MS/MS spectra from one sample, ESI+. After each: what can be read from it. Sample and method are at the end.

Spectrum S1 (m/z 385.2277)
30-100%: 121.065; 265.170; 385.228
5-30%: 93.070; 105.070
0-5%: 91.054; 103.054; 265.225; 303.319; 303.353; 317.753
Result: The ion is C26H29N2O+. (p = 0.96). RT = 3.6 min.
Assigned peaks: 93.070 = C7H9+ | 103.054 = C8H7+ | 105.070 = C8H9+ | 121.065 = C8H9O+ | 265.170 = C18H21N2+ (loss of C8H8O) | 385.228 = C26H29N2O+ precursor

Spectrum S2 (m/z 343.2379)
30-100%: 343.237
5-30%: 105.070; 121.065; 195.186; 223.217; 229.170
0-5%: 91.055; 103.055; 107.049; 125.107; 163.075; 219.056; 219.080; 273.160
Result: The ion is C21H31N2O2+. (p = 0.98). RT = 3.5 min.
Assigned peaks: 91.055 = C7H7+ | 103.055 = C8H7+ | 105.070 = C8H9+ | 107.049 = C7H7O+ | 121.065 = C8H9O+ | 125.107 = C7H13N2+ | 163.075 = C10H11O2+ (loss of C11H20N2) | 195.186 = C12H23N2+ (loss of C9H8O2) | 223.217 = C14H27N2+ (loss of C7H4O2) | 229.170 = C15H21N2+ (loss of C6H10O2) | 273.160 = C16H21N2O2+ (loss of C5H10) | 343.237 = C21H31N2O2+ precursor

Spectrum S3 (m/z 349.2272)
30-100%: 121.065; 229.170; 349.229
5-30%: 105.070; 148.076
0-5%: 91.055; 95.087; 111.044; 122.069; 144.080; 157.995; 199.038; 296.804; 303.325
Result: The ion is C23H29N2O+. (p = 0.94). RT = 3.6 min.
Assigned peaks: 91.055 = C7H7+ | 105.070 = C8H9+ | 121.065 = C8H9O+ | 144.080 = C10H10N+ | 148.076 = C9H10NO+ | 229.170 = C15H21N2+ (loss of C8H8O) | 349.229 = C23H29N2O+ precursor

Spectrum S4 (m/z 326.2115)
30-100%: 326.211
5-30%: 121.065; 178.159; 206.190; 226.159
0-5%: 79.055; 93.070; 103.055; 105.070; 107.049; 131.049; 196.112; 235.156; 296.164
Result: The ion is C21H28NO2+. (p = 0.98). RT = 3.4 min.
Assigned peaks: 79.055 = C6H7+ | 103.055 = C8H7+ | 105.070 = C8H9+ | 107.049 = C7H7O+ | 121.065 = C8H9O+ | 131.049 = C9H7O+ (loss of C12H21NO) | 178.159 = C12H20N+ (loss of C9H8O2) | 196.112 = C14H14N+ (loss of C7H14O2) | 206.190 = C14H24N+ (loss of C7H4O2) | 226.159 = C16H20N+ (loss of C5H8O2) | 326.211 = C21H28NO2+ precursor

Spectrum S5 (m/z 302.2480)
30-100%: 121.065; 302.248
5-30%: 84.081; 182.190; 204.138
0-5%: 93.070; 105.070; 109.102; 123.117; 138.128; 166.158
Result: The ion is C20H32NO+. (p = 0.99). RT = 3.7 min.
Assigned peaks: 84.081 = C5H10N+ | 93.070 = C7H9+ | 105.070 = C8H9+ (loss of C12H23NO) | 109.102 = C8H13+ (loss of C12H19NO) | 121.065 = C8H9O+ (loss of C12H23N) | 182.190 = C12H24N+ (loss of C8H8O) | 204.138 = C13H18NO+ (loss of C7H14) | 302.248 = C20H32NO+ precursor

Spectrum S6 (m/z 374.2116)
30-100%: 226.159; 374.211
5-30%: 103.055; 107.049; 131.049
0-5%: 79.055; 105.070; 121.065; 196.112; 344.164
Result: The ion is C25H28NO2+. (p = 0.99). RT = 3.7 min.
Assigned peaks: 79.055 = C6H7+ | 103.055 = C8H7+ | 105.070 = C8H9+ | 107.049 = C7H7O+ | 121.065 = C8H9O+ | 131.049 = C9H7O+ | 226.159 = C16H20N+ (loss of C9H8O2) | 374.211 = C25H28NO2+ precursor

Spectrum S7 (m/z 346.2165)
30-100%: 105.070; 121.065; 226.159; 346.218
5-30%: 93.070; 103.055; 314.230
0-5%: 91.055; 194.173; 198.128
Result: The ion is C24H28NO+. (p = 1.00). RT = 3.4 min.
Assigned peaks: 93.070 = C7H9+ | 103.055 = C8H7+ | 105.070 = C8H9+ | 121.065 = C8H9O+ | 226.159 = C16H20N+ (loss of C8H8O) | 346.218 = C24H28NO+ precursor

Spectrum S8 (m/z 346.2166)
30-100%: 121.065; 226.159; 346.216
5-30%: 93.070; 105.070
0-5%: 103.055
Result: The ion is C24H28NO+. (p = 1.00). RT = 3.5 min.
Assigned peaks: 93.070 = C7H9+ | 105.070 = C8H9+ | 121.065 = C8H9O+ | 226.159 = C16H20N+ (loss of C8H8O) | 346.216 = C24H28NO+ precursor

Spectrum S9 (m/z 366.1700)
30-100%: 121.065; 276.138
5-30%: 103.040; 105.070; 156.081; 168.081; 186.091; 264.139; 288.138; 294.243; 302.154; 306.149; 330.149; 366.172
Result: The ion is C22H24NO4+. (p = 0.95). RT = 3.5 min.
Assigned peaks: 103.040 = C4H7O3+ | 105.070 = C8H9+ | 121.065 = C8H9O+ | 156.081 = C11H10N+ | 168.081 = C12H10N+ (loss of C10H14O4) | 186.091 = C12H12NO+ (loss of C10H12O3) | 264.139 = C18H18NO+ (loss of C4H6O3) | 276.138 = C19H18NO+ (loss of C3H6O3) | 302.154 = C21H20NO+ (loss of CH2O2 + H2O) | 306.149 = C20H20NO2+ (loss of C2H4O2) | 366.172 = C22H24NO4+ precursor

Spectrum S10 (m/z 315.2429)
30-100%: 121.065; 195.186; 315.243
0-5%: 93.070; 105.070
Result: The ion is C20H31N2O+. (p = 0.98). RT = 3.4 min.
Assigned peaks: 93.070 = C7H9+ | 105.070 = C8H9+ | 121.065 = C8H9O+ (loss of C12H22N2) | 195.186 = C12H23N2+ (loss of C8H8O) | 315.243 = C20H31N2O+ precursor

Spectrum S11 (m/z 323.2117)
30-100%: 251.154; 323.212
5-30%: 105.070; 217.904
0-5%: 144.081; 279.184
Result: The ion is C21H27N2O+. (p = 1.00). RT = 3.4 min.
Assigned peaks: 105.070 = C8H9+ | 251.154 = C17H19N2+ (loss of C4H8O) | 323.212 = C21H27N2O+ precursor

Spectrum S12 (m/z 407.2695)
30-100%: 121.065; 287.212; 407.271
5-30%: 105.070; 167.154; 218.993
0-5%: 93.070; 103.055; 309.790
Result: The ion is C26H35N2O2+. (p = 0.98). RT = 3.4 min.
Assigned peaks: 93.070 = C7H9+ | 105.070 = C8H9+ | 121.065 = C8H9O+ | 167.154 = C10H19N2+ | 287.212 = C18H27N2O+ (loss of C8H8O) | 407.271 = C26H35N2O2+ precursor

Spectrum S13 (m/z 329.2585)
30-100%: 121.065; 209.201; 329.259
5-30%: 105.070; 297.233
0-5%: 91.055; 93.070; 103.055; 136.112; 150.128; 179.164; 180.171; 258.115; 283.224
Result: The ion is C21H33N2O+. (p = 0.98). RT = 3.4 min.
Assigned peaks: 93.070 = C7H9+ | 103.055 = C8H7+ | 105.070 = C8H9+ | 121.065 = C8H9O+ | 136.112 = C9H14N+ (loss of C12H19NO) | 209.201 = C13H25N2+ (loss of C8H8O) | 297.233 = C20H29N2+ (loss of CH4O) | 329.259 = C21H33N2O+ precursor

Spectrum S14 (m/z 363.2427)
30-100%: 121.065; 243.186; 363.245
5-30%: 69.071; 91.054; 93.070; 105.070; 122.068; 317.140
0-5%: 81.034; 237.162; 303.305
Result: Best ion formula, uncertain: C24H31N2O+. (p = 0.62). RT = 3.7 min.
Assigned peaks: 69.071 = C5H9+ | 81.034 = C5H5O+ | 91.054 = C7H7+ | 93.070 = C7H9+ | 105.070 = C8H9+ | 121.065 = C8H9O+ | 243.186 = C16H23N2+ (loss of C8H8O) | 363.245 = C24H31N2O+ precursor

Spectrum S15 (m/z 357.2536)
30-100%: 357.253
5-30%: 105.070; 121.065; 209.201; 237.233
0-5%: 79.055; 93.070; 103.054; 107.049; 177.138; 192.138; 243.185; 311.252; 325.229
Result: The ion is C22H33N2O2+. (p = 0.97). RT = 3.4 min.
Assigned peaks: 79.055 = C6H7+ | 93.070 = C7H9+ | 103.054 = C8H7+ | 105.070 = C8H9+ | 107.049 = C7H7O+ | 121.065 = C8H9O+ | 209.201 = C13H25N2+ (loss of C9H8O2) | 237.233 = C15H29N2+ (loss of C7H4O2) | 325.229 = C21H29N2O+ (loss of CH4O) | 357.253 = C22H33N2O2+ precursor

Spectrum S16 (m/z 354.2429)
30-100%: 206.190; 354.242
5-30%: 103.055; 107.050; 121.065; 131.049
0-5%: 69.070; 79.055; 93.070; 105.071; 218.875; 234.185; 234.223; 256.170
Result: The ion is C23H32NO2+. (p = 0.99). RT = 3.6 min.
Assigned peaks: 79.055 = C6H7+ | 103.055 = C8H7+ | 105.071 = C8H9+ | 107.050 = C7H7O+ | 121.065 = C8H9O+ | 131.049 = C9H7O+ | 206.190 = C14H24N+ (loss of C9H8O2) | 234.185 = C15H24NO+ (loss of C8H8O) | 234.223 = C16H28N+ (loss of C7H4O2) | 354.242 = C23H32NO2+ precursor

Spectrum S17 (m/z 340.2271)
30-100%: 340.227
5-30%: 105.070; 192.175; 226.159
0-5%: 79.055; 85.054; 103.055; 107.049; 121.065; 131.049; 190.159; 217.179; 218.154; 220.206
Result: Best ion formula, uncertain: C22H30NO2+. (p = 0.85). RT = 3.4 min.
Assigned peaks: 79.055 = C6H7+ | 103.055 = C8H7+ | 105.070 = C8H9+ | 107.049 = C7H7O+ | 121.065 = C8H9O+ | 131.049 = C9H7O+ | 190.159 = C13H20N+ (loss of C9H10O2) | 192.175 = C13H22N+ (loss of C9H8O2) | 218.154 = C14H20NO+ (loss of C8H10O) | 220.206 = C15H26N+ (loss of C7H4O2) | 226.159 = C16H20N+ (loss of C6H10O2) | 340.227 = C22H30NO2+ precursor

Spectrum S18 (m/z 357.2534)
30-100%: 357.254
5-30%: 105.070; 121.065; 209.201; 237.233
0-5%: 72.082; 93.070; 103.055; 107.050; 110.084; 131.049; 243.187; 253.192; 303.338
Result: The ion is C22H33N2O2+. (p = 0.97). RT = 3.5 min.
Assigned peaks: 72.082 = C4H10N+ | 93.070 = C7H9+ | 103.055 = C8H7+ | 105.070 = C8H9+ | 107.050 = C7H7O+ | 121.065 = C8H9O+ | 131.049 = C9H7O+ | 209.201 = C13H25N2+ (loss of C9H8O2) | 237.233 = C15H29N2+ (loss of C7H4O2) | 253.192 = C14H25N2O2+ (loss of C8H8) | 357.254 = C22H33N2O2+ precursor

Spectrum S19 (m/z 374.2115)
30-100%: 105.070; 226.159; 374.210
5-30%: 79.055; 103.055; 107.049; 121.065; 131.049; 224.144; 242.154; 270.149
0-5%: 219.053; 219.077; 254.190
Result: The ion is C25H28NO2+. (p = 0.99). RT = 3.4 min.
Assigned peaks: 79.055 = C6H7+ | 103.055 = C8H7+ | 105.070 = C8H9+ | 107.049 = C7H7O+ | 121.065 = C8H9O+ | 131.049 = C9H7O+ | 224.144 = C16H18N+ (loss of C9H10O2) | 226.159 = C16H20N+ (loss of C9H8O2) | 242.154 = C16H20NO+ (loss of C9H8O) | 270.149 = C17H20NO2+ (loss of C8H8) | 374.210 = C25H28NO2+ precursor

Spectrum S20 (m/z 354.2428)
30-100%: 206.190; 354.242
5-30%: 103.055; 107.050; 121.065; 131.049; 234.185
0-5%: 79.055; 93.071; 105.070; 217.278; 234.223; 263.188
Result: The ion is C23H32NO2+. (p = 0.99). RT = 3.7 min.
Assigned peaks: 79.055 = C6H7+ | 93.071 = C7H9+ | 103.055 = C8H7+ | 105.070 = C8H9+ | 107.050 = C7H7O+ | 121.065 = C8H9O+ | 131.049 = C9H7O+ | 206.190 = C14H24N+ (loss of C9H8O2) | 234.185 = C15H24NO+ (loss of C8H8O) | 234.223 = C16H28N+ (loss of C7H4O2) | 354.242 = C23H32NO2+ precursor

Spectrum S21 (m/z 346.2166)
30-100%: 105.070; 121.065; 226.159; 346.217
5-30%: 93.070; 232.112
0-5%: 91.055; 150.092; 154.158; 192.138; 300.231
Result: The ion is C24H28NO+. (p = 1.00). RT = 3.6 min.
Assigned peaks: 93.070 = C7H9+ | 105.070 = C8H9+ | 121.065 = C8H9O+ | 150.092 = C9H12NO+ (loss of C15H16) | 226.159 = C16H20N+ (loss of C8H8O) | 232.112 = C17H14N+ (loss of C7H14O) | 346.217 = C24H28NO+ precursor

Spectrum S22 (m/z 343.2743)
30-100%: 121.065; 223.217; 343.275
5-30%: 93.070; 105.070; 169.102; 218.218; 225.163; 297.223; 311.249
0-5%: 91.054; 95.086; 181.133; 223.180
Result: The ion is C22H35N2O+. (p = 0.99). RT = 3.7 min.
Assigned peaks: 91.054 = C7H7+ | 93.070 = C7H9+ | 95.086 = C7H11+ | 105.070 = C8H9+ | 121.065 = C8H9O+ | 169.102 = C13H13+ (loss of C9H22N2O) | 181.133 = C10H17N2O+ (loss of C12H18) | 223.180 = C13H23N2O+ (loss of C9H12) | 223.217 = C14H27N2+ (loss of C8H8O) | 297.223 = C21H29O+ (loss of CH6N2) | 311.249 = C21H31N2+ (loss of CH4O) | 343.275 = C22H35N2O+ precursor

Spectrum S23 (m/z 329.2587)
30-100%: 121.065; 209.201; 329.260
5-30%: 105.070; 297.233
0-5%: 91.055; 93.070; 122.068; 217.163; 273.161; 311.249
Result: The ion is C21H33N2O+. (p = 0.98). RT = 3.6 min.
Assigned peaks: 93.070 = C7H9+ | 105.070 = C8H9+ | 121.065 = C8H9O+ | 209.201 = C13H25N2+ (loss of C8H8O) | 297.233 = C20H29N2+ (loss of CH4O) | 329.260 = C21H33N2O+ precursor

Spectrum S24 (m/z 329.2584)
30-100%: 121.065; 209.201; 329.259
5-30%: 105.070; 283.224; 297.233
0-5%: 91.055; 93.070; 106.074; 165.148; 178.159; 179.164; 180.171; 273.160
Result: The ion is C21H33N2O+. (p = 0.98). RT = 3.5 min.
Assigned peaks: 93.070 = C7H9+ | 105.070 = C8H9+ | 121.065 = C8H9O+ | 209.201 = C13H25N2+ (loss of C8H8O) | 297.233 = C20H29N2+ (loss of CH4O) | 329.259 = C21H33N2O+ precursor

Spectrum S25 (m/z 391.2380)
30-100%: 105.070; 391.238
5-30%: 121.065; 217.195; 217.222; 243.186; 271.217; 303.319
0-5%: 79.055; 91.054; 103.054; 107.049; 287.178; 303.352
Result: The ion is C25H31N2O2+. This ion alone may not settle the call. (p = 0.97). RT = 3.6 min.
Assigned peaks: 79.055 = C6H7+ | 91.054 = C7H7+ | 103.054 = C8H7+ | 105.070 = C8H9+ | 107.049 = C7H7O+ | 121.065 = C8H9O+ | 217.195 = C16H25+ (loss of C9H6N2O2) | 243.186 = C16H23N2+ (loss of C9H8O2) | 271.217 = C18H27N2+ (loss of C7H4O2) | 391.238 = C25H31N2O2+ precursor

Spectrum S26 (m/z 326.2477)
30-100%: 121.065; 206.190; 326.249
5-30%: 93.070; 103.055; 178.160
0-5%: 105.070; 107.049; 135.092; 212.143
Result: The ion is C22H32NO+. (p = 1.00). RT = 3.5 min.
Assigned peaks: 93.070 = C7H9+ | 103.055 = C8H7+ | 105.070 = C8H9+ | 121.065 = C8H9O+ | 178.160 = C12H20N+ (loss of C10H12O) | 206.190 = C14H24N+ (loss of C8H8O) | 326.249 = C22H32NO+ precursor

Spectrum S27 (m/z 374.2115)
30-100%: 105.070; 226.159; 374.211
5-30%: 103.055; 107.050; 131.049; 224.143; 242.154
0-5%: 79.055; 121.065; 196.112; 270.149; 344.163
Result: The ion is C25H28NO2+. (p = 0.99). RT = 3.5 min.
Assigned peaks: 79.055 = C6H7+ | 103.055 = C8H7+ | 105.070 = C8H9+ | 107.050 = C7H7O+ | 121.065 = C8H9O+ | 131.049 = C9H7O+ | 224.143 = C16H18N+ (loss of C9H10O2) | 226.159 = C16H20N+ (loss of C9H8O2) | 242.154 = C16H20NO+ (loss of C9H8O) | 270.149 = C17H20NO2+ (loss of C8H8) | 374.211 = C25H28NO2+ precursor

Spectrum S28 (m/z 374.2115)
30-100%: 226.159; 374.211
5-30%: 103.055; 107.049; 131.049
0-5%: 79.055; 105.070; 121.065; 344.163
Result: The ion is C25H28NO2+. (p = 0.99). RT = 3.6 min.
Assigned peaks: 79.055 = C6H7+ | 103.055 = C8H7+ | 105.070 = C8H9+ | 107.049 = C7H7O+ | 121.065 = C8H9O+ | 131.049 = C9H7O+ | 226.159 = C16H20N+ (loss of C9H8O2) | 374.211 = C25H28NO2+ precursor

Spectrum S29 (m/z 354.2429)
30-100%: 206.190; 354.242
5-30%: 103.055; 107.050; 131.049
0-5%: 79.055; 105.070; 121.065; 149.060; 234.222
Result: The ion is C23H32NO2+. (p = 0.99). RT = 3.8 min.
Assigned peaks: 79.055 = C6H7+ | 103.055 = C8H7+ | 105.070 = C8H9+ | 107.050 = C7H7O+ | 121.065 = C8H9O+ | 131.049 = C9H7O+ | 206.190 = C14H24N+ (loss of C9H8O2) | 354.242 = C23H32NO2+ precursor

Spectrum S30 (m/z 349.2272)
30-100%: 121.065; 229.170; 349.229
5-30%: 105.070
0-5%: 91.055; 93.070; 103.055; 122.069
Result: The ion is C23H29N2O+. (p = 0.94). RT = 3.4 min.
Assigned peaks: 91.055 = C7H7+ | 93.070 = C7H9+ | 105.070 = C8H9+ | 121.065 = C8H9O+ | 229.170 = C15H21N2+ (loss of C8H8O) | 349.229 = C23H29N2O+ precursor

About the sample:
Source: Staphylococcus
MS platform: Q Exactive HF
Preparation in this study: Butanol extraction of culture supernatant; LC-MS/MS on Q Exactive HF.
This injection: medium: BHI
Study: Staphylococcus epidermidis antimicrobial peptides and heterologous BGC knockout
